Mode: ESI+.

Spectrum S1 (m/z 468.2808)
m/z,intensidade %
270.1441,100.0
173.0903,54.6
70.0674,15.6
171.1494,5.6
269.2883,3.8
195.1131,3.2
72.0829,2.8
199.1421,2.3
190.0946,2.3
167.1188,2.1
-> C22H38N5O6+; most likely C22H37N5O6 as [M+H]+. No structure assigned. Estimated probability 0.99. It comes off at 151 s.
Fragment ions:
  171.1494 = C9H19N2O+
  270.1441 = C12H20N3O4+ (loss of C10H18N2O2)
Structure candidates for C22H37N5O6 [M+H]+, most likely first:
  20% CC(C)C(N)C(=O)NC(C(=O)N1CCCC1C(=O)N1CCCC1C(=O)NCC(=O)O)C(C)C (in silico)
  80% other

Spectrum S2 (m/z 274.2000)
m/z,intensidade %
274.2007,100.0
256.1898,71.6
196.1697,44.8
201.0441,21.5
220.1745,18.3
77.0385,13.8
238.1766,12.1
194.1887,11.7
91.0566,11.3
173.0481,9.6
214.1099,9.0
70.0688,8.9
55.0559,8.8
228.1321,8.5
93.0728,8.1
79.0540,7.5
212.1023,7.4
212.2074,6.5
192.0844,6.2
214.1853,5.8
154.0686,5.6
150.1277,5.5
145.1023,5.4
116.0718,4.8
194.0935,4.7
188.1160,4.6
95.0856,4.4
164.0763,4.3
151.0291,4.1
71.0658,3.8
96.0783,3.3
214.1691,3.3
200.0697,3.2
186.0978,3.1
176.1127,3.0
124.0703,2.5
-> Composition C14H28NO4+; not identified further. Estimated probability 0.90. It comes off at 153 s.
Fragment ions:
  77.0385 = C6H5+ (loss of C8H23NO4)
  79.0540 = C6H7+ (loss of C8H21NO4)
  95.0856 = C7H11+ (loss of C7H17NO4)
  116.0718 = C5H10NO2+ (loss of C9H18O2)
  145.1023 = C11H13+ (loss of C3H15NO4)
  150.1277 = C10H16N+ (loss of C4H12O4)
  196.1697 = C12H22NO+ (loss of C2H6O3)
  256.1898 = C14H26NO3+ (loss of H2O)
  274.2007 = C14H28NO4+ (precursor)

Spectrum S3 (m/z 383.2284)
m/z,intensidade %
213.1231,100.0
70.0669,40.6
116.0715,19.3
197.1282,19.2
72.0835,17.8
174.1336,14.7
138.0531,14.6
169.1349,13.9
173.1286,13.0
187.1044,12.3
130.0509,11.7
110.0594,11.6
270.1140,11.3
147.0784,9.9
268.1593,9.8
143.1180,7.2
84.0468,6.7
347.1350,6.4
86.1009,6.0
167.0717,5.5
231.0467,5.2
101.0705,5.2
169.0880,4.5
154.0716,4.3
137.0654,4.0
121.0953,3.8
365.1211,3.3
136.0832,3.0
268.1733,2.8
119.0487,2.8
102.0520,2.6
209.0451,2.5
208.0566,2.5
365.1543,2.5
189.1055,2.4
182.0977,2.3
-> C18H31N4O5+; most likely C18H30N4O5 as [M+H]+. No structure assigned. Estimated probability 0.92. It comes off at 153 s.
Fragment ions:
  101.0705 = C4H9N2O+
  110.0594 = C6H8NO+
  116.0715 = C5H10NO2+
  130.0509 = C5H8NO3+
  143.1180 = C7H15N2O+
  154.0716 = C4H12NO5+
  167.0717 = C9H11O3+
  169.1349 = C9H17N2O+
  173.1286 = C8H17N2O2+
  197.1282 = C10H17N2O2+ (loss of C8H14N2O3)
  213.1231 = C10H17N2O3+ (loss of C8H14N2O2)
Structure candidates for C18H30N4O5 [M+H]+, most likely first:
  8% Ala-Val-Pro-Pro, CC(N)C(=O)NC(C(=O)N1CCCC1C(=O)N1CCCC1C(=O)O)C(C)C
  4% CC(NC(=O)C(N)C(C)C)C(=O)N1CCCC1C(=O)N1CCCC1C(=O)O (in silico)
  3% CC(NC(=O)C(NC(=O)C1CCCN1)C(C)C)C(=O)N1CCCC1C(=O)O (in silico)
  85% other

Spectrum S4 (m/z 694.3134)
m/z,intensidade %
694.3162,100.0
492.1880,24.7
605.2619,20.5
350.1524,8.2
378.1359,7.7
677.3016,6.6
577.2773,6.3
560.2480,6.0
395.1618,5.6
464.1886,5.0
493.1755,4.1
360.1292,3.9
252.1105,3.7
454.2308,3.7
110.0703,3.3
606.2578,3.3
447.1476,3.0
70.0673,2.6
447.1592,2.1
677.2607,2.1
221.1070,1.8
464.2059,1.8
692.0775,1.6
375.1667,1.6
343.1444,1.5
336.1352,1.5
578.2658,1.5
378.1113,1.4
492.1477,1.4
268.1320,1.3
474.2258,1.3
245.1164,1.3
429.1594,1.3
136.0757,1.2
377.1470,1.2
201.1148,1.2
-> Not annotated. It comes off at 156 s.

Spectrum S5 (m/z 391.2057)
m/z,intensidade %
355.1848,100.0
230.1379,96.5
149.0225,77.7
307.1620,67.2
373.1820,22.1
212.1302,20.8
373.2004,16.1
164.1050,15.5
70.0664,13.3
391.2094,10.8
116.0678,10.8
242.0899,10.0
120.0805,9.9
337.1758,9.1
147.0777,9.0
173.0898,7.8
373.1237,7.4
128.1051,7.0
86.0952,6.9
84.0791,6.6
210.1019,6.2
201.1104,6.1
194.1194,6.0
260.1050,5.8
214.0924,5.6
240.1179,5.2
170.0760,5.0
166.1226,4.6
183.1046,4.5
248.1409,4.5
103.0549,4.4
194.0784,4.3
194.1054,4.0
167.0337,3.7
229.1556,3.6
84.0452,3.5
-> C17H31N2O8+; most likely C17H30N2O8 as [M+H]+. No structure assigned. Estimated probability 0.93. It comes off at 161 s.
Fragment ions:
  103.0549 = C8H7+
  120.0805 = C8H10N+
  147.0777 = C5H11N2O3+
  149.0225 = C8H5O3+
  166.1226 = C10H16NO+
  212.1302 = C14H16N2+•
  214.0924 = C6H16NO7+ (loss of C11H15NO)
  230.1379 = C11H20NO4+ (loss of C6H11NO4)
  242.0899 = C10H14N2O5+•
  337.1758 = C17H25N2O5+ (loss of 3 H2O)
  355.1848 = C17H27N2O6+ (loss of 2 H2O)
  391.2094 = C17H31N2O8+ (precursor)
Structure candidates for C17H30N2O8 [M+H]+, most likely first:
  15% CC(C)CC(NCC(=O)C(O)C(O)C(O)CO)C(=O)N1CCCC1C(=O)O (in silico)
  85% other

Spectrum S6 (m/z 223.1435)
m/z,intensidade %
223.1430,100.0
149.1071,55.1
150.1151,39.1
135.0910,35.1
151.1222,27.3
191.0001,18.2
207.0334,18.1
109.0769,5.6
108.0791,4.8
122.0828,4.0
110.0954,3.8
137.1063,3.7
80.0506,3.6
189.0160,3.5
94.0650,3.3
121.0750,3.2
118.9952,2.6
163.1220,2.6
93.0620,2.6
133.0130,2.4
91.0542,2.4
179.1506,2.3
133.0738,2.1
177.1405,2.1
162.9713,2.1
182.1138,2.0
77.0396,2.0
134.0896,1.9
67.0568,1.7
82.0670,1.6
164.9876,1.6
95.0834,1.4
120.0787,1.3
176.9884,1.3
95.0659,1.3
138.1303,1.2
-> Composition C12H19N2O2+; not identified further. Estimated probability 1.00. It comes off at 161 s.
Fragment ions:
  80.0506 = C5H6N+ (loss of C7H13NO2)
  91.0542 = C7H7+ (loss of C5H12N2O2)
  94.0650 = C6H8N+ (loss of C6H11NO2)
  109.0769 = C6H9N2+ (loss of C6H10O2)
  135.0910 = C8H11N2+ (loss of C4H8O2)
  149.1071 = C9H13N2+ (loss of C3H6O2)
  150.1151 = C9H14N2+•
  151.1222 = C9H15N2+ (loss of C3H4O2)
  223.1430 = C12H19N2O2+ (precursor)

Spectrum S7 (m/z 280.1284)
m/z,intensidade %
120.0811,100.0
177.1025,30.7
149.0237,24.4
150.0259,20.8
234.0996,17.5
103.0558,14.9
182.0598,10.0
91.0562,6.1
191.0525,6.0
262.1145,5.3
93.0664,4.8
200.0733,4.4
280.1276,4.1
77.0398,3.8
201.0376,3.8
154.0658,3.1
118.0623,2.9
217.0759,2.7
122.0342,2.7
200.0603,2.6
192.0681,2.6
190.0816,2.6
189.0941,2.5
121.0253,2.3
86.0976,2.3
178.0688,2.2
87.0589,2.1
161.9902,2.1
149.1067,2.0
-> C13H18N3O4+; most likely C13H17N3O4 as [M+H]+. No structure assigned. Estimated probability 0.96. It comes off at 164 s.
Fragment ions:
  93.0664 = C2H9N2O2+ (loss of C11H9NO2)
  120.0811 = C8H10N+ (loss of C5H8N2O4)
  149.0237 = C8H5O3+ (loss of C5H13N3O)
  177.1025 = C10H13N2O+ (loss of C3H5NO3)
  182.0598 = C12H8NO+ (loss of CH10N2O3)
  234.0996 = C12H14N2O3+•
  280.1276 = C13H18N3O4+ (precursor)
Structure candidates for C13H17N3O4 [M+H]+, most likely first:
  26% Gly-Phe-Gly, NCC(=O)NC(Cc1ccccc1)C(=O)NCC(=O)O
  74% other

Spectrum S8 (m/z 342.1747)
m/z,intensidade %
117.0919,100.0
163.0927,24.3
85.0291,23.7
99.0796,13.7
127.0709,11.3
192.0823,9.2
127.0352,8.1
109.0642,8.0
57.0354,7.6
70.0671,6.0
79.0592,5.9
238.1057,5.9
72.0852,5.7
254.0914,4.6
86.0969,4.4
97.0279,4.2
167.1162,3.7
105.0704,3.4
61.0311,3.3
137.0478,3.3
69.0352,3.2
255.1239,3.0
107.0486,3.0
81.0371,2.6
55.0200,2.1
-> C13H28NO9+; most likely C13H24O9 as [M+NH4]+. No structure assigned. Estimated probability 0.94. It comes off at 167 s.
Fragment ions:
  85.0291 = C4H5O2+
  97.0279 = C5H5O2+
  99.0796 = C6H11O+
  109.0642 = C7H9O+
  117.0919 = C6H13O2+

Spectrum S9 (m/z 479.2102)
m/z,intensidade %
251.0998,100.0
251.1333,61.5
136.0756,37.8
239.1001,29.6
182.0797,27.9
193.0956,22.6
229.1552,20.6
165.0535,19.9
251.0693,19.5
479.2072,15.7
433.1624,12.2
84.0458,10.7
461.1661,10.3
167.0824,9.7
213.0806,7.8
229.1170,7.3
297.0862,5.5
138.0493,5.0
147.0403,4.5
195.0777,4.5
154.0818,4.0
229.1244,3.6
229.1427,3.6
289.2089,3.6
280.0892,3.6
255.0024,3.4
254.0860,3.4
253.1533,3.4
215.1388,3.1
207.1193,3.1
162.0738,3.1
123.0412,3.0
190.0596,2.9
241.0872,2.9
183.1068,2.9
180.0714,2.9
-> Composition C20H32N4NaO8+; not identified further. This ion alone may not settle the call. Estimated probability 0.93. It comes off at 170 s.
Fragment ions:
  136.0756 = C8H10NO+
  147.0403 = C4H7N2O4+
  182.0797 = C7H13NNaO3+
  193.0956 = C8H14N2NaO2+
  229.1170 = C8H18N2NaO4+
  479.2072 = C20H32N4NaO8+ (precursor)

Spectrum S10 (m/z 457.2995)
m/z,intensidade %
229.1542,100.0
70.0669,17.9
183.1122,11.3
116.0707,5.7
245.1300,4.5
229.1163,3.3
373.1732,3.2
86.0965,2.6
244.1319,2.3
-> Composition C22H41N4O6+; not identified further. Class: Carboxylic acids and derivatives. Estimated probability 0.98. It comes off at 171 s.
Fragment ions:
  116.0707 = C5H10NO2+
  183.1122 = C9H15N2O2+
  229.1542 = C11H21N2O3+
  245.1300 = C14H17N2O2+

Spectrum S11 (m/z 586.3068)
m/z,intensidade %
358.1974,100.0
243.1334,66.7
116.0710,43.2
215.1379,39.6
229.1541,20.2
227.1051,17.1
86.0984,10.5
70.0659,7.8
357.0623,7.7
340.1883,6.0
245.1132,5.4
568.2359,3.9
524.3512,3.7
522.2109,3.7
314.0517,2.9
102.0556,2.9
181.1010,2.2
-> C26H44N5O10+; most likely C26H43N5O10 as [M+H]+. No structure assigned. Estimated probability 0.99. It comes off at 171 s.
Fragment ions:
  70.0659 = C4H8N+
  116.0710 = C5H10NO2+
  227.1051 = C13H13N3O+•
  229.1541 = C11H21N2O3+
  243.1334 = C11H19N2O4+
  245.1132 = C10H17N2O5+
  340.1883 = C16H26N3O5+
  358.1974 = C16H28N3O6+

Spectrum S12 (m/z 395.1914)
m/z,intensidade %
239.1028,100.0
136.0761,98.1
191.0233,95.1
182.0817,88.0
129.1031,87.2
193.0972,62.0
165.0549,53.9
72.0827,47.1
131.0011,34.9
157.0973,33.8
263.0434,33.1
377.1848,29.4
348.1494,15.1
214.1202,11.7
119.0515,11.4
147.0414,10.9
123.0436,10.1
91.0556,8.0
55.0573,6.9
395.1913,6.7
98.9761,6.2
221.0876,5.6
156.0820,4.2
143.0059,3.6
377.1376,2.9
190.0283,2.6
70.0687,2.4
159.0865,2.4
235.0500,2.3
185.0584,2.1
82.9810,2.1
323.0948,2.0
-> C18H27N4O6+; most likely C18H26N4O6 as [M+H]+. No structure assigned. Estimated probability 1.00. It comes off at 178 s.
Fragment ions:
  123.0436 = C7H7O2+
  129.1031 = C6H13N2O+
  136.0761 = C8H10NO+
  156.0820 = C11H10N+
  157.0973 = C7H13N2O2+
  165.0549 = C9H9O3+
  182.0817 = C9H12NO3+
  193.0972 = C10H13N2O2+
  221.0876 = C6H13N4O5+ (loss of C12H14O)
  239.1028 = C11H15N2O4+ (loss of C7H12N2O2)
  263.0434 = C12H9NO6+•
  377.1848 = C18H25N4O5+ (loss of H2O)
  395.1913 = C18H27N4O6+ (precursor)
Structure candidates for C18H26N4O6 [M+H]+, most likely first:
  14% CC(C)C(NC(=O)CN)C(=O)NCC(=O)NC(Cc1ccc(O)cc1)C(=O)O (in silico)
  86% other

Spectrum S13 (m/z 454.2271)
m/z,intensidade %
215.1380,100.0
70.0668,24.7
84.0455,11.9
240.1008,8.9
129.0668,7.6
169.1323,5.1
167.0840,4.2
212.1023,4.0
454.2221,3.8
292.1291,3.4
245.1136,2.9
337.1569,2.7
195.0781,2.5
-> C20H32N5O7+; most likely C20H31N5O7 as [M+H]+. No structure assigned. Class: Polypeptides. Estimated probability 0.98. It comes off at 179 s.
Fragment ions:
  84.0455 = C4H6NO+
  129.0668 = C5H9N2O2+
Structure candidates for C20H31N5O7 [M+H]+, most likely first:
  14% CC(C)C(NC(=O)C1CCCN1C(=O)C(CCC(N)=O)NC(=O)C1CCC(=O)N1)C(=O)O (in silico)
  86% other

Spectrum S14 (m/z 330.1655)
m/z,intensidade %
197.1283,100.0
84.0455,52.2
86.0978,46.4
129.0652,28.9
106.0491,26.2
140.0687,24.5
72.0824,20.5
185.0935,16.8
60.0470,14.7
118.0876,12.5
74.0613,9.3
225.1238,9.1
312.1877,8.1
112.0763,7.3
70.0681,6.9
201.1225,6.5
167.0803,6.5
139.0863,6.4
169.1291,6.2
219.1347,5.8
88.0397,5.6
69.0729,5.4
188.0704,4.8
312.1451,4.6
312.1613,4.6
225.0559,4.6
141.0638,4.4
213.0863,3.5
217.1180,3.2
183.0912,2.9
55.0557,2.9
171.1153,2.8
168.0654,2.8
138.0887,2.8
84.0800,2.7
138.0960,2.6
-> Composition C14H24N3O6+; not identified further. Estimated probability 0.96. It comes off at 181 s.
Fragment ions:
  84.0455 = C4H6NO+
  88.0397 = C3H6NO2+
  106.0491 = C3H8NO3+
  112.0763 = C6H10NO+
  129.0652 = C5H9N2O2+
  139.0863 = C7H11N2O+ (loss of C7H13NO5)
  185.0935 = C8H13N2O3+ (loss of C6H11NO3)
  188.0704 = C11H10NO2+ (loss of C3H14N2O4)
  197.1283 = C10H17N2O2+ (loss of C4H7NO4)
  201.1225 = C9H17N2O3+ (loss of C5H7NO3)
  219.1347 = C9H19N2O4+ (loss of C5H5NO2)
  225.1238 = C11H17N2O3+ (loss of C3H7NO3)
Structure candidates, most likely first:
  9% Glu-Ile-Ser, CCC(C)C(NC(=O)C(N)CCC(=O)O)C(=O)NC(CO)C(=O)O as [M+H-H2O]+
  6% CCC(C)C(NC(=O)C1CCC(=O)N1)C(=O)NC(CO)C(=O)O as [M+H]+ (in silico)
  85% other

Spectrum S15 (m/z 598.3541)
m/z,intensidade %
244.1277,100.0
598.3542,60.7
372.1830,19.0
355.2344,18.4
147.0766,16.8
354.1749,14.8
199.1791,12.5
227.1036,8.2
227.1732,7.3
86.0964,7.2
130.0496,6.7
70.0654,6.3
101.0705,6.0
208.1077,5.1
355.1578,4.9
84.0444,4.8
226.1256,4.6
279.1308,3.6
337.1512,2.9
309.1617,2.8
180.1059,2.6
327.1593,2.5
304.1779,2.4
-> C27H48N7O8+; most likely C27H47N7O8 as [M+H]+. No structure assigned. Estimated probability 0.98. It comes off at 182 s.
Fragment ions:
  70.0654 = C4H8N+
  84.0444 = C4H6NO+
  86.0964 = C5H12N+
  101.0705 = C4H9N2O+
  130.0496 = C5H8NO3+
  147.0766 = C5H11N2O3+
  208.1077 = C10H14N3O2+
  244.1277 = C8H16N6O3+•
  354.1749 = C10H24N7O7+
  355.1578 = C10H23N6O8+
  372.1830 = C10H26N7O8+
  598.3542 = C27H48N7O8+ (precursor)

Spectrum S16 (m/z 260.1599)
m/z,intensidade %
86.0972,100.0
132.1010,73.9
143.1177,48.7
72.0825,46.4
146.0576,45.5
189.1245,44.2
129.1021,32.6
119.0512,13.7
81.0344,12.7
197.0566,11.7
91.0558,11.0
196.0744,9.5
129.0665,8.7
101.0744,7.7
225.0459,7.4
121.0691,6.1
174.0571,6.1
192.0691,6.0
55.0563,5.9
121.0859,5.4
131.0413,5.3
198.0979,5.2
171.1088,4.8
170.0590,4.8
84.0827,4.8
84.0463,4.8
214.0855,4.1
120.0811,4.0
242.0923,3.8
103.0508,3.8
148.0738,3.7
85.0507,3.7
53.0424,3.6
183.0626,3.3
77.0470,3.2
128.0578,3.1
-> C11H22N3O4+; most likely C11H21N3O4 as [M+H]+. No structure assigned. Estimated probability 1.00. It comes off at 185 s.
Fragment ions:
  81.0344 = C5H5O+ (loss of C6H17N3O3)
  86.0972 = C5H12N+ (loss of C6H10N2O4)
  120.0811 = C8H10N+ (loss of C3H12N2O4)
  121.0859 = C5H13O3+ (loss of C6H9N3O)
  129.0665 = C5H9N2O2+ (loss of C6H13NO2)
  129.1021 = C6H13N2O+ (loss of C5H9NO3)
  132.1010 = C6H14NO2+ (loss of C5H8N2O2)
  143.1177 = C7H15N2O+ (loss of C4H7NO3)
  189.1245 = C8H17N2O3+ (loss of C3H5NO)
Structure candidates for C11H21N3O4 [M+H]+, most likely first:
  19% Ala-Gly-Leu, CC(C)CC(NC(=O)CNC(=O)C(C)N)C(=O)O
  9% Ala-Gly-Ile, CCC(C)C(NC(=O)CNC(=O)C(C)N)C(=O)O
  72% other

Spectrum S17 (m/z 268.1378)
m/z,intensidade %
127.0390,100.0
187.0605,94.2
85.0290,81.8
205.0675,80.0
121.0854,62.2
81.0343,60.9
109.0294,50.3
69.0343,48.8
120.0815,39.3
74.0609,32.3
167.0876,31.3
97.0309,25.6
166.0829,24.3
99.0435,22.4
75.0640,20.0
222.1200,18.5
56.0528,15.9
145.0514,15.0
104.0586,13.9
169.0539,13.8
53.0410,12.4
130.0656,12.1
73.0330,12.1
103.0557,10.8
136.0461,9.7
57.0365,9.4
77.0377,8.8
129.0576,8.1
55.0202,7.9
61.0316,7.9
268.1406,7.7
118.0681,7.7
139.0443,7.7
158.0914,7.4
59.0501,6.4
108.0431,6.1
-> Composition C10H22NO7+; not identified further. Estimated probability 1.00. It comes off at 185 s.
Fragment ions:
  59.0501 = C3H7O+
  69.0343 = C4H5O+ (loss of C6H17NO6)
  77.0377 = C6H5+ (loss of C4H17NO7)
  81.0343 = C5H5O+ (loss of C5H17NO6)
  85.0290 = C4H5O2+ (loss of C6H17NO5)
  99.0435 = C5H7O2+ (loss of C5H15NO5)
  109.0294 = C6H5O2+ (loss of C4H17NO5)
  121.0854 = C5H13O3+ (loss of C5H9NO4)
  127.0390 = C6H7O3+ (loss of C4H15NO4)
  187.0605 = C8H11O5+ (loss of C2H11NO2)
  268.1406 = C10H22NO7+ (precursor)

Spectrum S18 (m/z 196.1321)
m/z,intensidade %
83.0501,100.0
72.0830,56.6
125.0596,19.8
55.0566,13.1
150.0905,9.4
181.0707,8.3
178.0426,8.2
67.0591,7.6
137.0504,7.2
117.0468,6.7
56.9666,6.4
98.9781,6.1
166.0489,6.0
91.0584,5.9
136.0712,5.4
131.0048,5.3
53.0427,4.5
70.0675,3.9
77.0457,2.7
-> Composition C11H18NO2+; not identified further. Estimated probability 0.96. It comes off at 188 s.
Fragment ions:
  83.0501 = C5H7O+ (loss of C6H11NO)
  125.0596 = C7H9O2+ (loss of C4H9N)

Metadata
Source given for the study: vinegar
Instrument: Agilent 5977B,  TripleTOF5600
Material: commercial vinegar
Title: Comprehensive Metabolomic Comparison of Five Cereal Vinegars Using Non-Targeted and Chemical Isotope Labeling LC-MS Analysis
Keywords: GC-MS, LC-MS
